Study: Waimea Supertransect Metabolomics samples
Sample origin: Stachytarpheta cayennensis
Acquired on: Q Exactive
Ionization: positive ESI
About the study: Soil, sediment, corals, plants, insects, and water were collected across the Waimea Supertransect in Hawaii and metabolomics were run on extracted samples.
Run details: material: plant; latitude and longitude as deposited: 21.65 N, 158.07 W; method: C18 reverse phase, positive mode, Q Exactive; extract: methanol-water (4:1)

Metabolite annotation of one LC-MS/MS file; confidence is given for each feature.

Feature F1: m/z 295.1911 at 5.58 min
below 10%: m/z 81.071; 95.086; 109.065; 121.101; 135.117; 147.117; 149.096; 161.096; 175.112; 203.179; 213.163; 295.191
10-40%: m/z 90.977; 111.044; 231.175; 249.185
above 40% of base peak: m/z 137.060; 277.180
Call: C17H27O4+; most likely C17H26O4 as [M+H]+. No structure assigned. (p = 0.85).
Fragment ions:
- 81.071 C6H9+
- 95.086 C7H11+
- 109.065 C7H9O+
- 111.044 C6H7O2+
- 135.117 C10H15+
- 137.060 C8H9O2+
- 147.117 C11H15+
- 161.096 C11H13O+
- 175.112 C12H15O+
- 203.179 C15H23+ (C2H4O4 lost)
- 231.175 C16H23O+ (CH2O2 + H2O lost)
- 249.185 C16H25O2+ (CH2O2 lost)
- 277.180 C17H25O3+ (H2O lost)
- 295.191 C17H27O4+ precursor

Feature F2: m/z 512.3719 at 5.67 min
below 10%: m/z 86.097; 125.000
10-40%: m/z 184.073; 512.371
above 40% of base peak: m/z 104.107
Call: Ion formula C25H55NO7P+; adduct and structure open. Class: Glycerophospholipids. (p = 0.99).
Fragment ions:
- 86.097 C5H12N+
- 104.107 C5H14NO+
- 125.000 C2H6O4P+
- 184.073 C9H12O4+•
- 512.371 C25H55NO7P+ precursor

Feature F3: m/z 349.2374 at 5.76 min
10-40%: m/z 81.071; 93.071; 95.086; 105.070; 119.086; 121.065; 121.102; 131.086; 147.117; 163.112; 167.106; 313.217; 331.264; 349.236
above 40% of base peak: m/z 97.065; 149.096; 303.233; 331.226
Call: Ion formula C21H33O4+; adduct and structure open. (p = 0.99).
Fragment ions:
- 81.071 C6H9+
- 93.071 C7H9+
- 95.086 C7H11+
- 97.065 C6H9O+
- 105.070 C8H9+
- 119.086 C9H11+
- 121.065 C8H9O+
- 121.102 C9H13+
- 131.086 C10H11+
- 147.117 C11H15+
- 149.096 C10H13O+
- 163.112 C11H15O+
- 167.106 C10H15O2+
- 303.233 C20H31O2+ (CH2O2 lost)
- 313.217 C21H29O2+ (2 H2O lost)
- 349.236 C21H33O4+ precursor

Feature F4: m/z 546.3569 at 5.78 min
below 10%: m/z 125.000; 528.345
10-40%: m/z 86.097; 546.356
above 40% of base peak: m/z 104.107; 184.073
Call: lysophosphatidylcholine; LPC 20:3; C28H52NO7P; [M+H]+.
Fragment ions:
- 86.097 C5H12N+
- 104.107 C5H14NO+
- 125.000 C2H6O4P+
- 184.073 C5H15NO4P+
- 528.345 C28H51NO6P+ (H2O lost)
- 546.356 C28H53NO7P+ precursor

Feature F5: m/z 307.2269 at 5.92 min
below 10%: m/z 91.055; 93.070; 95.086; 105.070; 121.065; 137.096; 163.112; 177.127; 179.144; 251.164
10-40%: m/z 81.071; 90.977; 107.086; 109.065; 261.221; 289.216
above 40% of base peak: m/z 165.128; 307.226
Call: Ion formula C19H31O3+; adduct and structure open. (p = 1.00).
Fragment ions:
- 81.071 C6H9+
- 91.055 C7H7+
- 93.070 C7H9+
- 95.086 C7H11+
- 105.070 C8H9+
- 107.086 C8H11+
- 109.065 C7H9O+
- 121.065 C8H9O+
- 137.096 C9H13O+
- 163.112 C11H15O+
- 165.128 C11H17O+
- 177.127 C12H17O+
- 179.144 C12H19O+
- 307.226 C19H31O3+ precursor

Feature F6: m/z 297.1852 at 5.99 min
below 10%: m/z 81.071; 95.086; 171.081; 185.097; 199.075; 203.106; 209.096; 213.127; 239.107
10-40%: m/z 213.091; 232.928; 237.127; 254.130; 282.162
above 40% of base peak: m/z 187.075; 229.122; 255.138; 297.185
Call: Ion formula C20H25O2+; adduct and structure open. (p = 1.00).
Structure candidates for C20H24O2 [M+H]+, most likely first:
- Saprorthoquinone, CC(C)=CCCc1c(C)ccc2c1C(=O)C(=O)C(C(C)C)=C2: 8%
- Sahandol, CC(C)=CC1Cc2c(C)ccc3cc(C(C)C)c(O)c(c23)O1: 6%
- not listed: 86%
Fragment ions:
- 81.071 C6H9+
- 95.086 C7H11+
- 171.081 C12H11O+
- 185.097 C13H13O+
- 187.075 C12H11O2+
- 199.075 C13H11O2+ (C7H14 lost)
- 209.096 C15H13O+ (C5H12O lost)
- 213.127 C15H17O+ (C5H8O lost)
- 229.122 C15H17O2+ (C5H8 lost)
- 239.107 C16H15O2+ (C4H10 lost)
- 282.162 C19H22O2+•
- 297.185 C20H25O2+ precursor

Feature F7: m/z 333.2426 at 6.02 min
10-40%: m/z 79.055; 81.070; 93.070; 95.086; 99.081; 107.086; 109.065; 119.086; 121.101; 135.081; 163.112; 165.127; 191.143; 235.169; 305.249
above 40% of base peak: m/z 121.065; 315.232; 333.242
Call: Ion formula C21H33O3+; adduct and structure open. (p = 0.99).
Fragment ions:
- 79.055 C6H7+
- 81.070 C6H9+
- 93.070 C7H9+
- 95.086 C7H11+
- 99.081 C6H11O+
- 107.086 C8H11+
- 109.065 C7H9O+
- 119.086 C9H11+
- 121.065 C8H9O+
- 121.101 C9H13+
- 135.081 C9H11O+
- 163.112 C11H15O+
- 165.127 C11H17O+
- 305.249 C20H33O2+ (CO lost)
- 333.242 C21H33O3+ precursor

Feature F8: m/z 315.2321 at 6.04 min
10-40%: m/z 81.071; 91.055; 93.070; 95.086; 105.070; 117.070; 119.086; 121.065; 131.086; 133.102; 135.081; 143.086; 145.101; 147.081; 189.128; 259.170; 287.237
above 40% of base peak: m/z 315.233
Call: Ion formula C21H31O2+; adduct and structure open. (p = 0.99) May be an in-source fragment of F7.
Fragment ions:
- 81.071 C6H9+
- 91.055 C7H7+
- 93.070 C7H9+
- 95.086 C7H11+
- 105.070 C8H9+
- 117.070 C9H9+
- 119.086 C9H11+
- 121.065 C8H9O+
- 131.086 C10H11+
- 133.102 C10H13+
- 135.081 C9H11O+
- 143.086 C11H11+
- 145.101 C11H13+
- 147.081 C10H11O+
- 189.128 C13H17O+
- 259.170 C17H23O2+ (C4H8 lost)
- 315.233 C21H31O2+ precursor

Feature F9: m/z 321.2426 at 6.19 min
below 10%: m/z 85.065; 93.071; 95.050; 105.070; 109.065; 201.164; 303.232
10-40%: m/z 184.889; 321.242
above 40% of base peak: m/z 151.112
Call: Ion formula C20H33O3+; adduct and structure open. (p = 1.00).
Fragment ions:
- 95.050 C6H7O+
- 109.065 C7H9O+
- 151.112 C10H15O+
- 321.242 C20H33O3+ precursor

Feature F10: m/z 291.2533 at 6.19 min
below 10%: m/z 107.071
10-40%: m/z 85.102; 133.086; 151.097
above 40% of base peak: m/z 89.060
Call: Ion formula C16H35O4+; adduct and structure open. Class: Organooxygen compounds. (p = 1.00).
Fragment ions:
- 85.102 C6H13+
- 151.097 C6H15O4+

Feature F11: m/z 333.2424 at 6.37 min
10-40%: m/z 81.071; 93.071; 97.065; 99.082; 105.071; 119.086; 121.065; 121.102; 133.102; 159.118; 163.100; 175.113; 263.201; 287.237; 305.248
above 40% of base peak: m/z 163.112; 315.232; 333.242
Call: Ion formula C21H33O3+; adduct and structure open. (p = 1.00).
Fragment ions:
- 81.071 C6H9+
- 93.071 C7H9+
- 97.065 C6H9O+
- 99.082 C6H11O+
- 105.071 C8H9+
- 119.086 C9H11+
- 121.065 C8H9O+
- 121.102 C9H13+
- 133.102 C10H13+
- 159.118 C12H15+
- 163.112 C11H15O+
- 175.113 C12H15O+
- 263.201 C17H27O2+ (C4H6O lost)
- 305.248 C20H33O2+ (CO lost)
- 315.232 C21H31O2+ (H2O lost)
- 333.242 C21H33O3+ precursor

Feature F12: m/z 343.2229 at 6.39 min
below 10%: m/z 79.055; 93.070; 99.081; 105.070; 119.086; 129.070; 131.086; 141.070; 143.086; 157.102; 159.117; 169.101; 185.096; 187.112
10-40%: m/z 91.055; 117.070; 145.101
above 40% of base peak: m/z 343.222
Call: Best ion formula, uncertain: C17H31N2O5+. (p = 0.54).
Fragment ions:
- 79.055 C6H7+
- 91.055 C7H7+
- 93.070 C7H9+
- 99.081 C6H11O+
- 105.070 C8H9+
- 117.070 C9H9+
- 119.086 C9H11+
- 129.070 C10H9+
- 131.086 C10H11+
- 141.070 C11H9+
- 143.086 C11H11+
- 145.101 C11H13+
- 157.102 C12H13+
- 159.117 C12H15+
- 169.101 C13H13+
- 185.096 C13H13O+
- 187.112 C13H15O+
- 343.222 C17H31N2O5+ precursor

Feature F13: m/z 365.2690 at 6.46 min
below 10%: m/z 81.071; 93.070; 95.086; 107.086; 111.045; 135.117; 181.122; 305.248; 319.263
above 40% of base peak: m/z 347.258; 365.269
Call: Ion formula C22H37O4+; adduct and structure open. (p = 0.99).
Fragment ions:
- 81.071 C6H9+
- 93.070 C7H9+
- 107.086 C8H11+
- 111.045 C6H7O2+
- 135.117 C10H15+
- 305.248 C20H33O2+ (C2H4O2 lost)
- 347.258 C22H35O3+ (H2O lost)
- 365.269 C22H37O4+ precursor

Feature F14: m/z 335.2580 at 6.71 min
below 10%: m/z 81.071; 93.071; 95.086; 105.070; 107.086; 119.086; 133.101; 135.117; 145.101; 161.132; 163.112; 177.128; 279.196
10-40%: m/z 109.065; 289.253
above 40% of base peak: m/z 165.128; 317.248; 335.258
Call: Ion formula C21H35O3+; adduct and structure open. (p = 0.99).
Fragment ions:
- 81.071 C6H9+
- 93.071 C7H9+
- 95.086 C7H11+
- 105.070 C8H9+
- 107.086 C8H11+
- 109.065 C7H9O+
- 119.086 C9H11+
- 133.101 C10H13+
- 135.117 C10H15+
- 145.101 C11H13+
- 161.132 C12H17+
- 163.112 C11H15O+
- 165.128 C11H17O+
- 177.128 C12H17O+
- 279.196 C17H27O3+ (C4H8 lost)
- 335.258 C21H35O3+ precursor

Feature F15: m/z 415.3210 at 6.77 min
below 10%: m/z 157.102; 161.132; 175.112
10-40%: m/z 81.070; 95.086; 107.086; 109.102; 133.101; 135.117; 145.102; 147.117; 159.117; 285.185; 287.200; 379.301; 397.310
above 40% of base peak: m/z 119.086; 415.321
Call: Ion formula C27H43O3+; adduct and structure open. Class: Steroids and steroid derivatives. (p = 1.00).
Fragment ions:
- 81.070 C6H9+
- 95.086 C7H11+
- 107.086 C8H11+
- 109.102 C8H13+
- 119.086 C9H11+
- 133.101 C10H13+
- 135.117 C10H15+
- 145.102 C11H13+
- 147.117 C11H15+
- 157.102 C12H13+
- 159.117 C12H15+
- 161.132 C12H17+
- 175.112 C12H15O+
- 285.185 C19H25O2+
- 379.301 C27H39O+ (2 H2O lost)
- 415.321 C27H43O3+ precursor

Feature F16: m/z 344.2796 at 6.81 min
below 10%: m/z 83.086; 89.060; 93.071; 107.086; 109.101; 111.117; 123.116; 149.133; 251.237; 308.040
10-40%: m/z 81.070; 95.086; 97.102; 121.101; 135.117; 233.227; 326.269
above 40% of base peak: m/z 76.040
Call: Ion formula C19H38NO4+; adduct and structure open. Class: Carboxylic acids and derivatives. (p = 1.00).
Fragment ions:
- 76.040 C2H6NO2+
- 81.070 C6H9+
- 83.086 C6H11+
- 93.071 C7H9+
- 95.086 C7H11+
- 97.102 C7H13+
- 107.086 C8H11+
- 109.101 C8H13+
- 111.117 C8H15+
- 121.101 C9H13+
- 123.116 C9H15+
- 135.117 C10H15+
- 233.227 C17H29+
- 251.237 C17H31O+ (C2H7NO3 lost)
- 326.269 C19H36NO3+ (H2O lost)

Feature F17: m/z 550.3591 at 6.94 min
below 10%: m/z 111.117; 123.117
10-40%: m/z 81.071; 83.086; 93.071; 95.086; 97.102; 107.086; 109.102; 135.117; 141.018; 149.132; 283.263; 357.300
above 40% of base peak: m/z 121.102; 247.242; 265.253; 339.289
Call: C27H52NO10+; most likely C27H48O10 as [M+NH4]+. No structure assigned. (p = 0.99).
Structure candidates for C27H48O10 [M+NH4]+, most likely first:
- CCCCCCCCC=CCCCCCCCC(=O)OCC(O)COC1OC(C(=O)O)C(O)C(O)C1O (in silico): 6%
- CCCCCCCCC=CCCCCCCCC(=O)OCC(CO)OC1OC(C(=O)O)C(O)C(O)C1O (in silico): 6%
- not listed: 88%
Fragment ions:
- 81.071 C6H9+
- 83.086 C6H11+
- 93.071 C7H9+
- 95.086 C7H11+
- 97.102 C7H13+
- 107.086 C8H11+
- 109.102 C8H13+
- 111.117 C8H15+
- 121.102 C9H13+
- 123.117 C9H15+
- 135.117 C10H15+
- 141.018 C6H5O4+
- 149.132 C11H17+
- 247.242 C18H31+
- 265.253 C18H33O+
- 339.289 C21H39O3+

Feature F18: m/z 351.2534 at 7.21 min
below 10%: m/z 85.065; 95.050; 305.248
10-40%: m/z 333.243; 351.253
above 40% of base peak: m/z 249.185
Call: Ion formula C21H35O4+; adduct and structure open. (p = 0.98).
Fragment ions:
- 85.065 C5H9O+
- 249.185 C16H25O2+
- 305.248 C20H33O2+ (CH2O2 lost)
- 333.243 C21H33O3+ (H2O lost)
- 351.253 C21H35O4+ precursor

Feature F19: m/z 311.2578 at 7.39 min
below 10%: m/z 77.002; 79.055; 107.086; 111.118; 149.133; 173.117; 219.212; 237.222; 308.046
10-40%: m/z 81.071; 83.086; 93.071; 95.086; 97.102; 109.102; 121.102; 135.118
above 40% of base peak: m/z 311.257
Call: No confident match or formula.

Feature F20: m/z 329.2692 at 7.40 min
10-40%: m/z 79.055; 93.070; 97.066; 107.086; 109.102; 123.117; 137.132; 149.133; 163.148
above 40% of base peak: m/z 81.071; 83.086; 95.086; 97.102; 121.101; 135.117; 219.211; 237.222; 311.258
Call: C19H37O4+; most likely C19H36O4 as [M+H]+. No structure assigned. Class: Glycerolipids. (p = 0.99).
Fragment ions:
- 79.055 C6H7+
- 81.071 C6H9+
- 83.086 C6H11+
- 93.070 C7H9+
- 95.086 C7H11+
- 97.066 C6H9O+
- 97.102 C7H13+
- 107.086 C8H11+
- 109.102 C8H13+
- 121.101 C9H13+
- 123.117 C9H15+
- 135.117 C10H15+
- 137.132 C10H17+
- 149.133 C11H17+
- 163.148 C12H19+
- 219.211 C16H27+
- 237.222 C16H29O+ (C3H8O3 lost)

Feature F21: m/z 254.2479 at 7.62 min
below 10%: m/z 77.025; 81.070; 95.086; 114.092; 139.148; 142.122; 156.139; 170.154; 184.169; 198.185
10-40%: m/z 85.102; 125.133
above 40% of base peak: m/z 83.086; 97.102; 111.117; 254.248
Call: Ion formula C16H32NO+; adduct and structure open. (p = 1.00).
Fragment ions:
- 81.070 C6H9+
- 83.086 C6H11+
- 85.102 C6H13+
- 95.086 C7H11+
- 97.102 C7H13+
- 111.117 C8H15+
- 114.092 C6H12NO+
- 125.133 C9H17+
- 139.148 C10H19+
- 156.139 C9H18NO+ (C7H14 lost)
- 170.154 C10H20NO+ (C6H12 lost)
- 198.185 C12H24NO+ (C4H8 lost)
- 254.248 C16H32NO+ precursor

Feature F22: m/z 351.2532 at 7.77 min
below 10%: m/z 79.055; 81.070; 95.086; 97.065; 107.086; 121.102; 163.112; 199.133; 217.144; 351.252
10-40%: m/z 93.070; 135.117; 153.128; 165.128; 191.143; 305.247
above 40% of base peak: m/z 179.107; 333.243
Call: Ion formula C21H35O4+; adduct and structure open. (p = 0.99).
Fragment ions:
- 79.055 C6H7+
- 81.070 C6H9+
- 93.070 C7H9+
- 95.086 C7H11+
- 97.065 C6H9O+
- 107.086 C8H11+
- 121.102 C9H13+
- 135.117 C10H15+
- 153.128 C10H17O+
- 163.112 C11H15O+
- 165.128 C11H17O+
- 179.107 C11H15O2+
- 191.143 C13H19O+
- 199.133 C11H19O3+
- 217.144 C11H21O4+
- 333.243 C21H33O3+ (H2O lost)
- 351.252 C21H35O4+ precursor

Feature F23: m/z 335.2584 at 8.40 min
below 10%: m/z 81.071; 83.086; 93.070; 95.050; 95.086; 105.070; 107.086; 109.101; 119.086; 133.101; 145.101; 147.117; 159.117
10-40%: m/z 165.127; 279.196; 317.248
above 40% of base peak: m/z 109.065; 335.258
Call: Ion formula C21H35O3+; adduct and structure open. (p = 1.00).
Fragment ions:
- 81.071 C6H9+
- 83.086 C6H11+
- 93.070 C7H9+
- 95.050 C6H7O+
- 95.086 C7H11+
- 105.070 C8H9+
- 107.086 C8H11+
- 109.065 C7H9O+
- 109.101 C8H13+
- 119.086 C9H11+
- 133.101 C10H13+
- 145.101 C11H13+
- 147.117 C11H15+
- 159.117 C12H15+
- 165.127 C11H17O+
- 279.196 C17H27O3+ (C4H8 lost)
- 317.248 C21H33O2+ (H2O lost)
- 335.258 C21H35O3+ precursor

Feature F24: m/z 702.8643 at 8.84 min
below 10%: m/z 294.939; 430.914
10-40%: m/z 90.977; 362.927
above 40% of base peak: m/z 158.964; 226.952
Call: Not annotated.

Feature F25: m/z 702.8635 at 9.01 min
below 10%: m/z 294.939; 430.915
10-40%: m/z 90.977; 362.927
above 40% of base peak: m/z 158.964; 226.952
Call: Not annotated.

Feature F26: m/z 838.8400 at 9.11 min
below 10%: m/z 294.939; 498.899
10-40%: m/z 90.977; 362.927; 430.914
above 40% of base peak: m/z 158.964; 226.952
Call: Unassigned.

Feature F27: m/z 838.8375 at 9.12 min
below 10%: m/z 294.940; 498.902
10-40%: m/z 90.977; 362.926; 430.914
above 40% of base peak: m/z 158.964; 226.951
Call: Unassigned.

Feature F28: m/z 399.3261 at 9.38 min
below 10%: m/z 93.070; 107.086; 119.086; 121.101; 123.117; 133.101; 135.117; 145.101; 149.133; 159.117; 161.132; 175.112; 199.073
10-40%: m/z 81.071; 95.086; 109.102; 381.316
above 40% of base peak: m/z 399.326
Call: Ion formula C27H43O2+; adduct and structure open. Class: Steroids and steroid derivatives. (p = 1.00).
Structure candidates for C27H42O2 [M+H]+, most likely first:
- CC(C)CCCC(C)C1CCC2C3=C(CCC21C)C1(C)CCC(O)CC1=CC3=O: 11%
- not listed: 89%
Fragment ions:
- 81.071 C6H9+
- 93.070 C7H9+
- 95.086 C7H11+
- 107.086 C8H11+
- 109.102 C8H13+
- 119.086 C9H11+
- 121.101 C9H13+
- 123.117 C9H15+
- 133.101 C10H13+
- 135.117 C10H15+
- 145.101 C11H13+
- 149.133 C11H17+
- 159.117 C12H15+
- 161.132 C12H17+
- 175.112 C12H15O+
- 381.316 C27H41O+ (H2O lost)
- 399.326 C27H43O2+ precursor
